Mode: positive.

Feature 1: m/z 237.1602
peaks = {55.9350: 18.66, 57.0706: (4.94, "C4H9+ (C9H12N2O2 lost)"), 70.0656: (21.55, "C4H8N+ (C9H13NO2 lost)"), 72.0810: (57.76, "C4H10N+ (C9H11NO2 lost)"), 84.0447: (4.70, "C4H6NO+ (C9H15NO lost)"), 84.0809: (100.00, "C5H10N+ (C8H11NO2 lost)"), 86.0602: (5.67, "C4H8NO+ (C9H13NO lost)"), 86.0965: (80.13, "C5H12N+ (C8H9NO2 lost)"), 90.9767: 16.89, 95.0855: (5.86, "C7H11+ (C6H10N2O2 lost)"), 105.0701: (6.06, "C8H9+ (C5H12N2O2 lost)"), 107.0493: (27.10, "C7H7O+ (C6H14N2O lost)"), 120.0811: (6.18, "C8H10N+ (C5H11NO2 lost)"), 129.1024: (43.33, "C6H13N2O+ (C7H8O lost)"), 130.0864: (22.47, "C6H12NO2+ (C7H9N lost)"), 132.0478: 19.60, 138.0533: 6.59, 143.1180: (28.03, "C7H15N2O+ (C6H6O lost)"), 146.0964: (7.70, "C10H12N+ (C3H9NO2 lost)"), 147.1124: (31.42, "C6H15N2O2+ (C7H6 lost)"), 149.0605: (17.53, "C9H9O2+ (C4H12N2 lost)"), 172.9531: 6.02, 174.0583: 7.35, 177.0546: 5.68, 179.1175: (4.68, "C10H15N2O+ (C3H6O lost)"), 183.9121: 25.98, 192.0765: 26.81, 192.1021: (20.24, "C11H14NO2+ (C2H7N lost)"), 194.0773: 6.06, 201.9225: 20.34, 203.9382: 8.34, 213.9228: 73.34, 220.1330: (89.11, "C13H18NO2+ (NH3 lost)"), 221.1378: 18.02, 231.9341: 6.89, 237.1599: (64.79, "precursor")}
Annotation: Likely formula C13H20N2O2 ([M+H]+, ion C13H21N2O2+). Estimated probability 0.93. tR 0.8 min.
Ranked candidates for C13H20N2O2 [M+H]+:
  N-(4-aminobutyl)-3-(4-hydroxyphenyl)propanimidic acid, NCCCCNC(=O)CCc1ccc(O)cc1 (0.12)
  N-(4-aminobutyl)-3-(2-hydroxyphenyl)propanamide, NCCCCNC(=O)CCc1ccccc1O (0.11)
  not listed (0.77)

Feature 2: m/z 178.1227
peaks = {58.0656: (21.42, "C3H8N+ (C8H8O lost)"), 91.0542: (10.97, "C7H7+ (C4H9NO lost)"), 119.0491: (50.00, "C8H7O+ (C3H9N lost)"), 120.0524: 4.21, 178.1227: (100.00, "precursor")}
Annotation: The ion is C11H16NO+. Likely class: Benzene and substituted derivatives. Estimated probability 1.00. tR 2.7 min.
Ranked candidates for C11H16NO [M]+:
  (3-formylphenyl)methyl-trimethylazanium, C[N+](C)(C)Cc1cccc(C=O)c1 (0.34)
  (2-formylphenyl)methyl-trimethylazanium, C[N+](C)(C)Cc1ccccc1C=O (0.27)
  trimethyl(phenacyl)azanium, C[N+](C)(C)CC(=O)c1ccccc1 (0.16)
  (4-formylphenyl)methyl-trimethylazanium, C[N+](C)(C)Cc1ccc(C=O)cc1 (0.04)
  not listed (0.19)

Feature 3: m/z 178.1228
peaks = {58.0657: (18.88, "C3H8N+ (C8H8O lost)"), 91.0543: (10.61, "C7H7+ (C4H9NO lost)"), 119.0492: (45.56, "C8H7O+ (C3H9N lost)"), 120.0526: 4.06, 128.9508: 2.98, 146.9616: 2.29, 178.1228: (100.00, "precursor")}
Annotation: The ion is C11H16NO+. Likely class: Benzene and substituted derivatives. Estimated probability 1.00. tR 1.3 min.
Ranked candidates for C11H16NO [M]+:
  (3-formylphenyl)methyl-trimethylazanium, C[N+](C)(C)Cc1cccc(C=O)c1 (0.18)
  (2-formylphenyl)methyl-trimethylazanium, C[N+](C)(C)Cc1ccccc1C=O (0.18)
  trimethyl(phenacyl)azanium, C[N+](C)(C)CC(=O)c1ccccc1 (0.16)
  (4-formylphenyl)methyl-trimethylazanium, C[N+](C)(C)Cc1ccc(C=O)cc1 (0.04)
  not listed (0.44)

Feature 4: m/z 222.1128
peaks = {58.0657: (39.01, "C3H8N+ (C9H8O3 lost)"), 59.0735: 2.10, 84.0810: (7.57, "C5H10N+ (C7H6O3 lost)"), 86.0967: (11.89, "C5H12N+ (C7H4O3 lost)"), 90.9768: 20.94, 91.0543: (12.29, "C7H7+ (C5H9NO3 lost)"), 118.0416: 2.22, 119.0492: (47.09, "C8H7O+ (C4H9NO2 lost)"), 120.0524: 5.14, 120.0810: (2.01, "C8H10N+ (C4H6O3 lost)"), 129.1023: 2.72, 130.0868: (1.93, "C6H12NO2+ (C6H4O lost)"), 135.0442: (15.31, "C8H7O2+ (C4H9NO lost)"), 147.1125: 2.59, 157.1342: 2.37, 163.0391: (20.03, "C9H7O3+ (C3H9N lost)"), 176.9809: 2.30, 178.1228: (44.14, "C11H16NO+ (CO2 lost)"), 179.1262: 2.63, 194.0563: 2.86, 199.9963: 2.70, 222.1129: (100.00, "precursor")}
Annotation: The ion is C12H16NO3+. Estimated probability 1.00. tR 1.3 min.
Ranked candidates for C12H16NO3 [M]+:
  C[N+](C)(C)CC(=O)c1ccc(C(=O)O)cc1 (in silico) (0.09)
  C[N+](C)(C)C(C(=O)O)C(=O)c1ccccc1 (in silico) (0.07)
  not listed (0.84)

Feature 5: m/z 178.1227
peaks = {58.0656: (20.03, "C3H8N+ (C8H8O lost)"), 59.0735: 1.94, 91.0542: (9.75, "C7H7+ (C4H9NO lost)"), 119.0491: (44.95, "C8H7O+ (C3H9N lost)"), 120.0525: 4.33, 128.9508: 3.87, 146.9613: 2.37, 178.1227: (100.00, "precursor")}
Annotation: The ion is C11H16NO+. May be an in-source fragment. Estimated probability 1.00. tR 1.0 min.

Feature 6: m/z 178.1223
peaks = {58.0656: (20.21, "C3H8N+ (C8H8O lost)"), 91.0543: (11.46, "C7H7+ (C4H9NO lost)"), 119.0492: (45.92, "C8H7O+ (C3H9N lost)"), 120.0525: 3.96, 128.9509: 1.91, 178.1227: (100.00, "precursor")}
Annotation: The ion is C11H16NO+. Likely class: Benzene and substituted derivatives. Estimated probability 1.00. tR 2.0 min.
Ranked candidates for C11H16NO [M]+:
  (3-formylphenyl)methyl-trimethylazanium, C[N+](C)(C)Cc1cccc(C=O)c1 (0.34)
  (2-formylphenyl)methyl-trimethylazanium, C[N+](C)(C)Cc1ccccc1C=O (0.27)
  trimethyl(phenacyl)azanium, C[N+](C)(C)CC(=O)c1ccccc1 (0.16)
  (4-formylphenyl)methyl-trimethylazanium, C[N+](C)(C)Cc1ccc(C=O)cc1 (0.04)
  not listed (0.19)

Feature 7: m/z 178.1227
peaks = {58.0656: (16.75, "C3H8N+ (C8H8O lost)"), 91.0543: (10.93, "C7H7+ (C4H9NO lost)"), 119.0492: (44.75, "C8H7O+ (C3H9N lost)"), 120.0525: 4.18, 128.9507: 2.15, 178.1227: (100.00, "precursor")}
Annotation: The ion is C11H16NO+. Likely class: Benzene and substituted derivatives. Estimated probability 1.00. tR 1.8 min.
Ranked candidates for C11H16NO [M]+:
  (3-formylphenyl)methyl-trimethylazanium, C[N+](C)(C)Cc1cccc(C=O)c1 (0.34)
  (2-formylphenyl)methyl-trimethylazanium, C[N+](C)(C)Cc1ccccc1C=O (0.27)
  trimethyl(phenacyl)azanium, C[N+](C)(C)CC(=O)c1ccccc1 (0.16)
  (4-formylphenyl)methyl-trimethylazanium, C[N+](C)(C)Cc1ccc(C=O)cc1 (0.04)
  not listed (0.19)

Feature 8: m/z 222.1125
peaks = {58.0656: (22.28, "C3H8N+ (C9H8O3 lost)"), 84.0811: (5.30, "C5H10N+ (C7H6O3 lost)"), 90.9768: 12.67, 91.0542: (7.22, "C7H7+ benzyl/tropylium"), 119.0493: (24.05, "C8H7O+ (C4H9NO2 lost)"), 120.0808: (100.00, "C8H10N+ phenylalanine immonium"), 135.0444: (7.76, "C8H7O2+ (C4H9NO lost)"), 163.0387: (6.93, "C9H7O3+ (C3H9N lost)"), 166.0863: (71.97, "C9H12NO2+ from *NC(Cc1ccccc1)C(=O)O"), 177.1024: 25.83, 178.1227: (24.16, "C11H16NO+ (CO2 lost)"), 222.1127: (53.17, "precursor")}
Annotation: C12H15NO3, [M+H]+, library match (level 2). SMILES CCC(=O)NC(Cc1ccccc1)C(=O)O. tR 0.9 min.

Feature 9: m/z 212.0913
peaks = {56.0501: (5.25, "C3H6N+ (C7H8O4 lost)"), 59.0497: (4.88, "C3H7O+ (C7H7NO3 lost)"), 59.9396: 2.83, 67.0545: (3.71, "C5H7+ (C5H7NO4 lost)"), 69.0702: (3.64, "C5H9+ (C5H5NO4 lost)"), 70.0656: (18.93, "C4H8N+ (C6H6O4 lost)"), 71.0494: (3.92, "C4H7O+ (C6H7NO3 lost)"), 72.0811: (22.11, "C4H10N+ (C6H4O4 lost)"), 81.0703: (3.27, "C6H9+ (C4H5NO4 lost)"), 82.0652: (21.13, "C5H8N+ (C5H6O4 lost)"), 83.0218: 3.43, 83.0490: (3.56, "C5H7O+ (C5H7NO3 lost)"), 84.0809: (19.59, "C5H10N+ (C5H4O4 lost)"), 84.9598: 6.09, 86.0966: 52.10, 88.0757: (16.43, "C4H10NO+ (C6H4O3 lost)"), 95.0856: (4.55, "C7H11+ (C3H3NO4 lost)"), 100.0755: (3.73, "C5H10NO+ (C5H4O3 lost)"), 102.9697: 3.34, 107.0857: (4.71, "C8H11+ (C2H3NO4 lost)"), 110.0711: 14.86, 112.0394: (59.77, "C5H6NO2+ (C5H8O2 lost)"), 120.0806: (3.26, "C8H10N+ (C2H4O4 lost)"), 123.0811: (4.06, "C8H11O+ (C2H3NO3 lost)"), 125.1074: 13.16, 130.0859: (4.15, "C6H12NO2+ (C4H2O2 lost)"), 138.0553: (3.47, "C7H8NO2+ (C3H6O2 lost)"), 152.0068: 5.74, 166.0494: (4.85, "C8H8NO3+ (C2H6O lost)"), 166.0866: (5.73, "C9H12NO2+ (CH2O2 lost)"), 167.0715: (3.61, "C9H11O3+ (CH3NO lost)"), 185.1636: 4.64, 194.0809: (5.27, "C10H12NO3+ (H2O lost)"), 212.0918: (100.00, "precursor")}
Annotation: Likely formula C10H13NO4 ([M+H]+, ion C10H14NO4+). Estimated probability 0.72. tR 0.8 min.

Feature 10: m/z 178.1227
peaks = {58.0656: (19.63, "C3H8N+ (C8H8O lost)"), 91.0543: (11.18, "C7H7+ (C4H9NO lost)"), 119.0492: (46.73, "C8H7O+ (C3H9N lost)"), 120.0525: 4.32, 178.1227: (100.00, "precursor")}
Annotation: The ion is C11H16NO+. Likely class: Benzene and substituted derivatives. Estimated probability 1.00. tR 2.6 min.
Ranked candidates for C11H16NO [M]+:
  (3-formylphenyl)methyl-trimethylazanium, C[N+](C)(C)Cc1cccc(C=O)c1 (0.34)
  (2-formylphenyl)methyl-trimethylazanium, C[N+](C)(C)Cc1ccccc1C=O (0.27)
  trimethyl(phenacyl)azanium, C[N+](C)(C)CC(=O)c1ccccc1 (0.16)
  (4-formylphenyl)methyl-trimethylazanium, C[N+](C)(C)Cc1ccc(C=O)cc1 (0.04)
  not listed (0.19)

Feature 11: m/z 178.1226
peaks = {58.0656: (19.96, "C3H8N+ (C8H8O lost)"), 91.0542: (10.81, "C7H7+ (C4H9NO lost)"), 119.0492: (46.90, "C8H7O+ (C3H9N lost)"), 120.0525: 4.68, 128.9508: 2.73, 178.1227: (100.00, "precursor")}
Annotation: The ion is C11H16NO+. Estimated probability 1.00. tR 1.7 min.
Ranked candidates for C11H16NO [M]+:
  (3-formylphenyl)methyl-trimethylazanium, C[N+](C)(C)Cc1cccc(C=O)c1 (0.34)
  (2-formylphenyl)methyl-trimethylazanium, C[N+](C)(C)Cc1ccccc1C=O (0.27)
  trimethyl(phenacyl)azanium, C[N+](C)(C)CC(=O)c1ccccc1 (0.16)
  (4-formylphenyl)methyl-trimethylazanium, C[N+](C)(C)Cc1ccc(C=O)cc1 (0.04)
  not listed (0.19)

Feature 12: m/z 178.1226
peaks = {58.0656: (21.35, "C3H8N+ (C8H8O lost)"), 59.0734: 2.01, 91.0543: (10.69, "C7H7+ (C4H9NO lost)"), 119.0492: (48.83, "C8H7O+ (C3H9N lost)"), 120.0525: 4.80, 145.0285: 3.79, 178.1227: (100.00, "precursor")}
Annotation: The ion is C11H16NO+. Estimated probability 1.00. tR 2.4 min.
Ranked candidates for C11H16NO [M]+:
  (3-formylphenyl)methyl-trimethylazanium, C[N+](C)(C)Cc1cccc(C=O)c1 (0.34)
  (2-formylphenyl)methyl-trimethylazanium, C[N+](C)(C)Cc1ccccc1C=O (0.27)
  trimethyl(phenacyl)azanium, C[N+](C)(C)CC(=O)c1ccccc1 (0.16)
  (4-formylphenyl)methyl-trimethylazanium, C[N+](C)(C)Cc1ccc(C=O)cc1 (0.04)
  not listed (0.19)

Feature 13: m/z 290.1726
peaks = {56.0502: (7.13, "C3H6N+"), 70.0655: (48.80, "C4H8N+"), 72.0812: (53.52, "C4H10N+"), 74.0604: (70.46, "C3H8NO+"), 84.0445: (12.93, "C4H6NO+"), 84.0809: (56.10, "C5H10N+"), 84.9599: 11.51, 85.0286: (6.90, "C4H5O2+"), 86.0601: (12.23, "C4H8NO+"), 86.0965: (100.00, "C5H12N+"), 88.0396: (7.94, "C3H6NO2+"), 90.9766: 61.52, 104.0523: 6.65, 110.0710: (13.29, "C5H8N3+ (C7H16O5 lost)"), 113.0709: (11.66, "C5H9N2O+ (C7H15NO4 lost)"), 116.0711: (6.78, "C5H10NO2+ (C7H14N2O3 lost)"), 120.0814: (22.51, "C8H10N+ (C4H14N2O5 lost)"), 129.1018: (12.93, "C6H13N2O+ (C6H11NO4 lost)"), 130.0866: (11.60, "C6H12NO2+ (C6H12N2O3 lost)"), 131.0814: (33.01, "C5H11N2O2+ (C7H13NO3 lost)"), 132.0655: (34.50, "C5H10NO3+ (C7H14N2O2 lost)"), 132.1018: (38.06, "C6H14NO2+ (C6H10N2O3 lost)"), 136.0757: (10.91, "C8H10NO+ (C4H14N2O4 lost)"), 143.1177: (35.79, "C7H15N2O+ (C5H9NO4 lost)"), 147.1131: (12.00, "C6H15N2O2+ (C6H9NO3 lost)"), 156.0772: (12.82, "C6H10N3O2+ (C6H14O3 lost)"), 159.0766: (64.99, "C6H11N2O3+ (C6H13NO2 lost)"), 171.1117: (9.84, "C8H15N2O2+ (C4H9NO3 lost)"), 173.1289: (9.22, "C8H17N2O2+ (C4H7NO3 lost)"), 189.1239: (32.52, "C8H17N2O3+ (C4H7NO2 lost)"), 190.1271: 6.82, 192.9120: 7.11, 243.0763: 35.16, 248.9006: 15.04, 261.0539: 15.23, 265.9019: 7.51}
Annotation: Likely formula C12H23N3O5 ([M+H]+, ion C12H24N3O5+). Likely class: Carboxylic acids and derivatives. Estimated probability 0.95. tR 1.0 min.
Ranked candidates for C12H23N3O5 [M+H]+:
  Thr-Gly-Leu, CC(C)CC(NC(=O)CNC(=O)C(N)C(C)O)C(=O)O (0.29)
  Thr-Gly-Ile, CCC(C)C(NC(=O)CNC(=O)C(N)C(C)O)C(=O)O (0.13)
  not listed (0.58)

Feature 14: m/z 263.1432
peaks = {70.0656: (13.70, "C4H8N+ (C7H15NO3S lost)"), 72.0811: (4.70, "C4H10N+ (C7H13NO3S lost)"), 84.0810: (6.99, "C5H10N+ (C6H13NO3S lost)"), 86.0966: (100.00, "C5H12N+ (C6H11NO3S lost)"), 87.1000: 4.45, 150.0584: (18.51, "C5H12NO2S+ (C6H11NO lost)"), 158.0969: 4.46, 160.0757: 6.95, 182.0599: 6.17, 202.0863: 22.83, 216.1600: 5.52, 228.0659: 5.93, 246.0762: 16.14, 263.1419: (9.14, "precursor")}
Annotation: Tentative: H-Ile-Met-OH (C11H22N2O3S, [M+H]+), CCC(C)C(N)C(=O)NC(CCSC)C(=O)O, or a close isomer. Could also be Leu-met (CSCCC(NC(=O)C(N)CC(C)C)C(=O)O). tR 1.2 min.

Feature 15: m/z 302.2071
peaks = {70.0654: (12.32, "C4H8N+"), 72.0811: (52.59, "C4H10N+"), 84.0449: (5.19, "C4H6NO+"), 84.0810: (12.52, "C5H10N+"), 85.0289: (6.76, "C4H5O2+"), 86.0965: (100.00, "C5H12N+"), 87.1001: 5.49, 116.0704: (9.63, "C5H10NO2+ (C9H18N2O2 lost)"), 120.0812: (5.54, "C8H10N+ (C6H18N2O4 lost)"), 129.1026: (7.79, "C6H13N2O+ (C8H15NO3 lost)"), 130.0866: (5.31, "C6H12NO2+ (C8H16N2O2 lost)"), 130.0975: (4.03, "C5H12N3O+ (C9H16O3 lost)"), 142.0870: (5.71, "C7H12NO2+ (C7H16N2O2 lost)"), 147.1133: (6.96, "C6H15N2O2+ (C8H13NO2 lost)"), 185.1648: (45.04, "C10H21N2O+ (C4H7NO3 lost)"), 197.0818: 5.21, 199.1806: (12.67, "C11H23N2O+ (C3H5NO3 lost)"), 203.1398: (7.17, "C9H19N2O3+ (C5H9NO lost)"), 213.1594: (17.58, "C11H21N2O2+ (C3H7NO2 lost)"), 243.1693: (19.25, "C12H23N2O3+ (C2H5NO lost)")}
Annotation: Best ion formula, uncertain: C14H28N3O4+. Estimated probability 0.63. tR 0.9 min.
Ranked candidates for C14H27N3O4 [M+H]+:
  Leu-Val-Ala, CC(C)CC(N)C(=O)NC(C(=O)NC(C)C(=O)O)C(C)C (0.09)
  Leu-Ala-Val, CC(C)CC(N)C(=O)NC(C)C(=O)NC(C(=O)O)C(C)C (0.08)
  Ile-Val-Ala, CCC(C)C(N)C(=O)NC(C(=O)NC(C)C(=O)O)C(C)C (0.06)
  Val-Leu-Ala, CC(C)CC(NC(=O)C(N)C(C)C)C(=O)NC(C)C(=O)O (0.06)
  Val-Ile-Ala, CCC(C)C(NC(=O)C(N)C(C)C)C(=O)NC(C)C(=O)O (0.06)
  not listed (0.65)

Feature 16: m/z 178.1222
peaks = {58.0656: (20.15, "C3H8N+ (C8H8O lost)"), 91.0542: (12.34, "C7H7+ (C4H9NO lost)"), 119.0492: (48.27, "C8H7O+ (C3H9N lost)"), 120.0524: 4.23, 131.0855: (2.35, "C10H11+ (CH5NO lost)"), 133.1012: (7.28, "C10H13+ (CH3NO lost)"), 135.1168: (4.75, "C10H15+ (HNCO lost)"), 178.1226: (100.00, "precursor")}
Annotation: The ion is C11H16NO+. Estimated probability 1.00. tR 2.2 min.
Ranked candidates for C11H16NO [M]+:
  (3-formylphenyl)methyl-trimethylazanium, C[N+](C)(C)Cc1cccc(C=O)c1 (0.08)
  (2-formylphenyl)methyl-trimethylazanium, C[N+](C)(C)Cc1ccccc1C=O (0.05)
  not listed (0.87)

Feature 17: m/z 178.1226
peaks = {58.0656: (18.24, "C3H8N+ (C8H8O lost)"), 91.0542: (10.88, "C7H7+ (C4H9NO lost)"), 119.0492: (46.19, "C8H7O+ (C3H9N lost)"), 120.0524: 4.02, 128.9507: 2.17, 178.1227: (100.00, "precursor")}
Annotation: The ion is C11H16NO+. Estimated probability 1.00. tR 1.5 min.
Ranked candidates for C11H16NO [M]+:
  (3-formylphenyl)methyl-trimethylazanium, C[N+](C)(C)Cc1cccc(C=O)c1 (0.34)
  (2-formylphenyl)methyl-trimethylazanium, C[N+](C)(C)Cc1ccccc1C=O (0.27)
  trimethyl(phenacyl)azanium, C[N+](C)(C)CC(=O)c1ccccc1 (0.16)
  (4-formylphenyl)methyl-trimethylazanium, C[N+](C)(C)Cc1ccc(C=O)cc1 (0.04)
  not listed (0.19)

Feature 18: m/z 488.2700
peaks = {70.0654: (15.03, "C4H8N+"), 72.0811: (100.00, "C4H10N+"), 84.0445: (9.48, "C4H6NO+"), 84.0810: (6.81, "C5H10N+"), 86.0965: (22.33, "C5H12N+"), 101.0711: (5.62, "C4H9N2O+"), 102.0551: (4.38, "C4H8NO2+"), 117.1023: (32.52, "C5H13N2O+"), 120.0807: (9.13, "C8H10N+"), 129.1023: (4.79, "C6H13N2O+"), 132.1018: (10.49, "C6H14NO2+"), 136.0760: (5.74, "C8H10NO+"), 194.0811: (5.40, "C10H12NO3+"), 197.1285: (7.93, "C10H17N2O2+"), 211.1077: (19.82, "C10H15N2O3+"), 228.1344: (40.72, "C10H18N3O3+"), 243.1333: (18.77, "C11H19N2O4+"), 258.1083: (4.78, "C10H16N3O5+"), 261.1451: (4.92, "C11H21N2O5+"), 357.1763: (6.89, "C15H25N4O6+ (C6H13NO2 lost)")}
Annotation: Likely formula C21H37N5O8 ([M+H]+, ion C21H38N5O8+). Estimated probability 0.90. tR 1.7 min.
Ranked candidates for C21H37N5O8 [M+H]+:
  CC(C)CC(NC(=O)C(CCC(=O)O)NC(=O)C(CCC(N)=O)NC(=O)C(N)C(C)C)C(=O)O (in silico) (0.09)
  CCC(C)C(NC(=O)C(CCC(=O)O)NC(=O)C(CCC(N)=O)NC(=O)C(N)C(C)C)C(=O)O (in silico) (0.04)
  not listed (0.87)

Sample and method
Organism or sample type: Mus musculus
MS platform: Q Exactive
Preparation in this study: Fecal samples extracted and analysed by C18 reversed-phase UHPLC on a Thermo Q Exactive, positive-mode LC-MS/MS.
Material: feces
Medium: regular chow diet
Latitude and longitude as deposited: 42.06 N, 87.67 W
Treatment: sleep disruption
Strain: C57BL/6N
Time: day 2 of sleep disruption
Method: C18 RP UHPLC, Q Exactive, positive mode
Study: ONR MouseStudy
Repository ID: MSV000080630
